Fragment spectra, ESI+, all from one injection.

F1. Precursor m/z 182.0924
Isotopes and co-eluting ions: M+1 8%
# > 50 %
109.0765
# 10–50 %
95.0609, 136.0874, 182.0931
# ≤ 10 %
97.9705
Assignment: Ion C8H12N3O2+, likely [M+H]+ of C8H11N3O2; structure open. Class: Carboxylic acids and derivatives. (p = 0.97). Observed at 6.3 min. CE 35.
Possible structures for C8H11N3O2 [M+H]+ (probability): CC1NC(C(=O)O)Cc2[nH]cnc21 (0.36); CC1(C(=O)O)Cc2nc[nH]c2CN1 (0.10); CC1(C(=O)O)NCCc2[nH]cnc21 (0.04); Cn1cnc2c1CC(C(=O)O)NC2 (0.03); other (0.47)
Peak assignments: 182.0931: precursor; 136.0874: C7H10N3+; 109.0765: C6H9N2+; 95.0609: C5H7N2+

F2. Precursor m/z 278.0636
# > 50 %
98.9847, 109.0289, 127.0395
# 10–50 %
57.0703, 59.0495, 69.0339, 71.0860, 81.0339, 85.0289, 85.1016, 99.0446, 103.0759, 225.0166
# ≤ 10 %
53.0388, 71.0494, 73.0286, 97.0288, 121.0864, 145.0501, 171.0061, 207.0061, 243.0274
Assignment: Ion C6H17NO9P+, likely [M+NH4]+ of C6H13O9P; structure open. Class: Organooxygen compounds. (p = 0.99). Observed at 6.4 min. CE 35.
Possible structures for C6H13O9P [M+NH4]+ (probability): Glucose 6-phosphate, O=P(O)(O)OCC1OC(O)C(O)C(O)C1O (0.46); other (0.54)
Peak assignments: 243.0274: C6H12O8P+; 225.0166: C6H10O7P+; 207.0061: C6H8O6P+; 127.0395: C6H7O3+; 121.0864: C5H13O3+; 109.0289: C6H5O2+; 103.0759: C5H11O2+; 99.0446: C5H7O2+; 98.9847: H4O4P+; 85.1016: C6H13+; 85.0289: C4H5O2+; 81.0339: C5H5O+; 71.0860: C5H11+; 69.0339: C4H5O+; 59.0495: C3H7O+; 57.0703: C4H9+

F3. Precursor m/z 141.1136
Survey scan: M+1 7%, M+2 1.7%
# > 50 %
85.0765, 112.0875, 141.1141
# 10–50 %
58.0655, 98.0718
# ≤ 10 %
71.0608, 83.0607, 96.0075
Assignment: [M+H]+ of Methenamine (C6H12N4); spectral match. C1N2CN3CN1CN(C2)C3. Belongs to Triazinanes. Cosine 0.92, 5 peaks. Observed at 5.8 min. CE 35.
Peak assignments: 141.1141: precursor; 112.0875: C5H10N3+; 98.0718: C4H8N3+; 85.0765: C4H9N2+; 71.0608: C3H7N2+; 58.0655: C3H8N+

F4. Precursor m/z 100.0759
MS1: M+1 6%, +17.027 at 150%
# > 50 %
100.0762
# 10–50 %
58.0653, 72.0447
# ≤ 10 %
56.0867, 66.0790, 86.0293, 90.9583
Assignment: Ion formula C5H10NO+; adduct and structure open. Possibly formed in the source. (p = 0.98). Observed at 6.7 min. CE 35.
Peak assignments: 100.0762: precursor; 72.0447: C3H6NO+; 58.0653: C3H8N+

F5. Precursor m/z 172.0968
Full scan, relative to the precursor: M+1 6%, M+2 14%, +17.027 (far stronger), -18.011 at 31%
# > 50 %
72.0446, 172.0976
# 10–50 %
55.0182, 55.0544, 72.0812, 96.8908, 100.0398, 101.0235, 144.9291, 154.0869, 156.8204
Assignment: Ion formula C8H14NO3+; adduct and structure open. (p = 1.00). Observed at 6.5 min. CE 35.
Peak assignments: 172.0976: precursor; 154.0869: C8H12NO2+; 101.0235: C4H5O3+; 100.0398: C4H6NO2+; 72.0812: C4H10N+; 72.0446: C3H6NO+; 55.0544: C4H7+; 55.0182: C3H3O+

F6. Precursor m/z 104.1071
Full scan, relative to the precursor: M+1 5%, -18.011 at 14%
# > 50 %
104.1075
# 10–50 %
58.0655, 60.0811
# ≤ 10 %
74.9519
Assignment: Ion formula C5H14NO+; adduct and structure open. Class: Organonitrogen compounds. (p = 1.00). Observed at 5.8 min. CE 35.
Peak assignments: 104.1075: precursor; 60.0811: C3H10N+; 58.0655: C3H8N+

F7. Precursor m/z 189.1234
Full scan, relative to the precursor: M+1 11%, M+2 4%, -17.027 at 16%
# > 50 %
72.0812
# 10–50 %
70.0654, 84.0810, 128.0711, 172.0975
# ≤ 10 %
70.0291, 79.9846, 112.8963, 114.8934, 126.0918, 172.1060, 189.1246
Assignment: Ion C8H17N2O3+, likely [M+H]+ of C8H16N2O3; structure open. (p = 0.81). Observed at 6.0 min. CE 35.
Peak assignments: 189.1246: precursor; 172.0975: C8H14NO3+; 128.0711: C6H10NO2+; 126.0918: C7H12NO+; 84.0810: C5H10N+; 72.0812: C4H10N+; 70.0654: C4H8N+; 70.0291: C3H4NO+

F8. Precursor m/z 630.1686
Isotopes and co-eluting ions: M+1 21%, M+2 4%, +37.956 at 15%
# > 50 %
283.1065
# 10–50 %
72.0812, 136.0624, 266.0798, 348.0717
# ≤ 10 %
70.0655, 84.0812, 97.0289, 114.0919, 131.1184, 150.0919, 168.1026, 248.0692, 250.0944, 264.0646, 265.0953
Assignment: Ion C19H34N7O13P2+, likely [M+H]+ of C19H33N7O13P2; structure open. Class: Purine nucleotides. (p = 0.92). Observed at 6.7 min. CE 35.
Possible structures for C19H33N7O13P2 [M+H]+ (probability): NCCCCNC1OC(COP(=O)(O)OP(=O)(O)OCC2OC(n3cnc4c(N)ncnc43)C(O)C2O)C(O)C1O (in silico) (0.14); NCCCCNCC(=O)C(O)C(O)COP(=O)(O)OP(=O)(O)OCC1OC(n2cnc3c(N)ncnc32)C(O)C1O (in silico) (0.03); other (0.83)
Peak assignments: 136.0624: C5H6N5+; 84.0812: C5H10N+; 72.0812: C4H10N+

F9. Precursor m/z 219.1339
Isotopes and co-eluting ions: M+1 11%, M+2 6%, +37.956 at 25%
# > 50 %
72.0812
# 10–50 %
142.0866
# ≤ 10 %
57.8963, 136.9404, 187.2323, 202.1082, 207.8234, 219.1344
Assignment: Ion formula C9H19N2O4+; adduct and structure open. Class: Carboxylic acids and derivatives. (p = 0.96). Observed at 6.8 min. CE 35.
Peak assignments: 219.1344: precursor; 202.1082: C9H16NO4+; 142.0866: C7H12NO2+; 72.0812: C4H10N+

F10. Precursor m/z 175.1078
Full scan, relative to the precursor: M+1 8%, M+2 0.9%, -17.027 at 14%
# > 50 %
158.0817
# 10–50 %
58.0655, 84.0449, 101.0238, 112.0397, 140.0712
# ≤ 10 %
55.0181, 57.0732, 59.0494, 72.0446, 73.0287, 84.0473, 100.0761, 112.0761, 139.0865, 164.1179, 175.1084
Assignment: Ion C7H15N2O3+, likely [M+H]+ of C7H14N2O3; structure open. (p = 0.99). Observed at 6.5 min. CE 35.
Peak assignments: 175.1084: precursor; 158.0817: C7H12NO3+; 140.0712: C7H10NO2+; 112.0761: C6H10NO+; 112.0397: C5H6NO2+; 101.0238: C4H5O3+; 100.0761: C5H10NO+; 84.0449: C4H6NO+; 73.0287: C3H5O2+; 58.0655: C3H8N+; 55.0181: C3H3O+

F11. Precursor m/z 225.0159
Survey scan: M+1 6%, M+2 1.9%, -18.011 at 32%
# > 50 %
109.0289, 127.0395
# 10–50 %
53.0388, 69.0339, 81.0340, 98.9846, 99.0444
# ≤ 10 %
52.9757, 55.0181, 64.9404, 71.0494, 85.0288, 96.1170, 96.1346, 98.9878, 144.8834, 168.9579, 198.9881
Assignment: Ion formula C6H10O7P+; adduct and structure open. (p = 1.00). Observed at 6.4 min. CE 35.
Peak assignments: 127.0395: C6H7O3+; 109.0289: C6H5O2+; 99.0444: C5H7O2+; 98.9846: H4O4P+; 85.0288: C4H5O2+; 81.0340: C5H5O+; 71.0494: C4H7O+; 69.0339: C4H5O+; 55.0181: C3H3O+; 53.0388: C4H5+

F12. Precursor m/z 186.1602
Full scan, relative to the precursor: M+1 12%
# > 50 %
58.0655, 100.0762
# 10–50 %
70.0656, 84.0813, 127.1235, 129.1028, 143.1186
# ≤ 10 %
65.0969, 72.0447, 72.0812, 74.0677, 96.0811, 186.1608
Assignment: Ion C9H20N3O+, likely [M+H]+ of C9H19N3O; structure open. (p = 0.77). Observed at 6.6 min. CE 35.
Peak assignments: 186.1608: precursor; 143.1186: C7H15N2O+; 129.1028: C6H13N2O+; 127.1235: C7H15N2+; 100.0762: C5H10NO+; 84.0813: C5H10N+; 72.0812: C4H10N+; 72.0447: C3H6NO+; 70.0656: C4H8N+; 58.0655: C3H8N+

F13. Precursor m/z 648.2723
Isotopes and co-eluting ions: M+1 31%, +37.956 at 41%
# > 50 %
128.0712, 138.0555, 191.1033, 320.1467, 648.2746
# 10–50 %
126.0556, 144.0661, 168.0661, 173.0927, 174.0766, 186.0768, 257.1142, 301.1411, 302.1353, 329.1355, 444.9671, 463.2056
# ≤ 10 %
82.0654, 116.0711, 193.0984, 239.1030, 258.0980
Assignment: Ion C26H42N5O14+, likely [M+H]+ of C26H41N5O14; structure open. (p = 0.80). Observed at 6.1 min. CE 35.
Possible structures (probability): CC(=O)NC1C2OCC(O2)C(O)C1OC(C)C(=O)NC(C)C(=O)NC(CCC(=O)NC(CCCC(N)C(=O)O)C(=O)O)C(=O)O as [M+H]+ (0.21); CC(=O)NC1C(O)OC(CO)C(O)C1OC(C)C(=O)NC(C)C(=O)NC(CCC(=O)NC(CCCC(N)C(=O)O)C(=O)O)C(=O)O as [M+H-H2O]+ (0.13); other (0.66)
Peak assignments: 648.2746: precursor; 329.1355: C14H21N2O7+; 320.1467: C12H22N3O7+; 302.1353: C12H20N3O6+; 301.1411: C13H21N2O6+; 258.0980: C11H16NO6+; 257.1142: C11H17N2O5+; 239.1030: C11H15N2O4+; 193.0984: C10H13N2O2+; 191.1033: C7H15N2O4+; 186.0768: C8H12NO4+; 174.0766: C7H12NO4+; 173.0927: C7H13N2O3+; 168.0661: C8H10NO3+; 144.0661: C6H10NO3+; 138.0555: C7H8NO2+; 128.0712: C6H10NO2+; 126.0556: C6H8NO2+; 116.0711: C5H10NO2+; 82.0654: C5H8N+

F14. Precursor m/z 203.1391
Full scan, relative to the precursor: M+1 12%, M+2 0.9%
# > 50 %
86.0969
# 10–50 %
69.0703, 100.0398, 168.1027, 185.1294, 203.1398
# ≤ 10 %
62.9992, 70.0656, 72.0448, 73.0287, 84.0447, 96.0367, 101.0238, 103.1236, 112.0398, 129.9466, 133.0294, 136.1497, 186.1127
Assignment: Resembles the [M+H]+ spectrum of a known compound (NCCCCNC(=O)CCC(=O)O, m/z 189.1234); the precursor differs by +CH2. Formula C9H18N2O3, [M+H]+. Suggests one more CH2 (methylated form or homolog). The scaffold is a hypothesis. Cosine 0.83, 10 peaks. Observed at 6.3 min. CE 35.
Peak assignments: 203.1398: precursor; 186.1127: C9H16NO3+; 168.1027: C9H14NO2+; 101.0238: C4H5O3+; 100.0398: C4H6NO2+; 86.0969: C5H12N+; 84.0447: C4H6NO+; 73.0287: C3H5O2+; 72.0448: C3H6NO+; 69.0703: C5H9+

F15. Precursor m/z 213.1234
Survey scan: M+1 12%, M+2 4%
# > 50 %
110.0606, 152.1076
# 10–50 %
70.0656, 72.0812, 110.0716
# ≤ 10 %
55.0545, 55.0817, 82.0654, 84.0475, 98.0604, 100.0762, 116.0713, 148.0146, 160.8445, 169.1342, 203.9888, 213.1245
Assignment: Ion C10H17N2O3+, likely [M+H]+ of C10H16N2O3; structure open. (p = 0.73). Observed at 6.1 min. CE 35.
Peak assignments: 213.1245: precursor; 169.1342: C9H17N2O+; 152.1076: C9H14NO+; 110.0606: C6H8NO+; 82.0654: C5H8N+; 72.0812: C4H10N+; 70.0656: C4H8N+; 55.0545: C4H7+

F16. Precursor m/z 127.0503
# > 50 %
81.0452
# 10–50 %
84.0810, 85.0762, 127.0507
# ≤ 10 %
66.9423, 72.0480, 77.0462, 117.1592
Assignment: Ion C5H7N2O2+, likely [M+H]+ of C5H6N2O2; structure open. (p = 0.91). Observed at 5.8 min. CE 35.
Possible structures for C5H6N2O2 [M+H]+ (probability): 4-imidazoleacetic acid, O=C(O)Cc1cnc[nH]1 (0.15); 1-Imidazoleacetic acid, O=C(O)Cn1ccnc1 (0.10); other (0.75)
Peak assignments: 127.0507: precursor; 81.0452: C4H5N2+

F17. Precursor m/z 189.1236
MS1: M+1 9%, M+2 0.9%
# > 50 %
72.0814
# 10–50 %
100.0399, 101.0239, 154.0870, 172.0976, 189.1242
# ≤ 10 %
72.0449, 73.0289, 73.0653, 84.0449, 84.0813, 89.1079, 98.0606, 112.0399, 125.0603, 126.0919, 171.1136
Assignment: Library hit: C(=O)(CCC(=O)O)NCCCCN; C8H16N2O3; [M+H]+. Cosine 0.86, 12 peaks. Observed at 6.4 min. CE 35.
Peak assignments: 189.1242: precursor; 172.0976: C8H14NO3+; 154.0870: C8H12NO2+; 126.0919: C7H12NO+; 125.0603: C7H9O2+; 112.0399: C5H6NO2+; 101.0239: C4H5O3+; 100.0399: C4H6NO2+; 98.0606: C5H8NO+; 84.0449: C4H6NO+; 73.0289: C3H5O2+; 72.0814: C4H10N+; 72.0449: C3H6NO+

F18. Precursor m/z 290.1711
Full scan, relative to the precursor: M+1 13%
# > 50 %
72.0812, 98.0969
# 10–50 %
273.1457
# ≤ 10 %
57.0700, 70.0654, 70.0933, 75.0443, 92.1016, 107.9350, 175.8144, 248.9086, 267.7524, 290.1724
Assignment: Ion C12H24N3O5+, likely [M+H]+ of C12H23N3O5; structure open. (p = 0.70). Observed at 6.5 min. CE 35.
Peak assignments: 290.1724: precursor; 273.1457: C12H21N2O5+; 98.0969: C6H12N+; 72.0812: C4H10N+

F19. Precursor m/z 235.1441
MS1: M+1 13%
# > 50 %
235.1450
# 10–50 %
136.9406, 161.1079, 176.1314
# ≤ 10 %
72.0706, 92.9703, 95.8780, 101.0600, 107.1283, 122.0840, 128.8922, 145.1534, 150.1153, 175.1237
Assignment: Ion formula C13H19N2O2+; adduct and structure open. (p = 0.92). Observed at 6.0 min. CE 35.
Peak assignments: 235.1450: precursor; 176.1314: C11H16N2+•; 175.1237: C11H15N2+; 161.1079: C10H13N2+; 101.0600: C5H9O2+

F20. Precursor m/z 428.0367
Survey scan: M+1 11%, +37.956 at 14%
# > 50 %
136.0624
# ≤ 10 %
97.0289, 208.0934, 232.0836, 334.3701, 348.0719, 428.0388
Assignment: Ion formula C10H16N5O10P2+; adduct and structure open. Class: Purine nucleotides. (p = 1.00). Observed at 6.3 min. CE 35.
Peak assignments: 428.0388: precursor; 348.0719: C10H15N5O7P+; 136.0624: C5H6N5+; 97.0289: C5H5O2+

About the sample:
Sample origin: Vibrio cholerae
Mass spectrometer: Thermo Fusion Orbitrap
Method: hilic pos
Strain: N16961 background
Material: bacterial cells
Sample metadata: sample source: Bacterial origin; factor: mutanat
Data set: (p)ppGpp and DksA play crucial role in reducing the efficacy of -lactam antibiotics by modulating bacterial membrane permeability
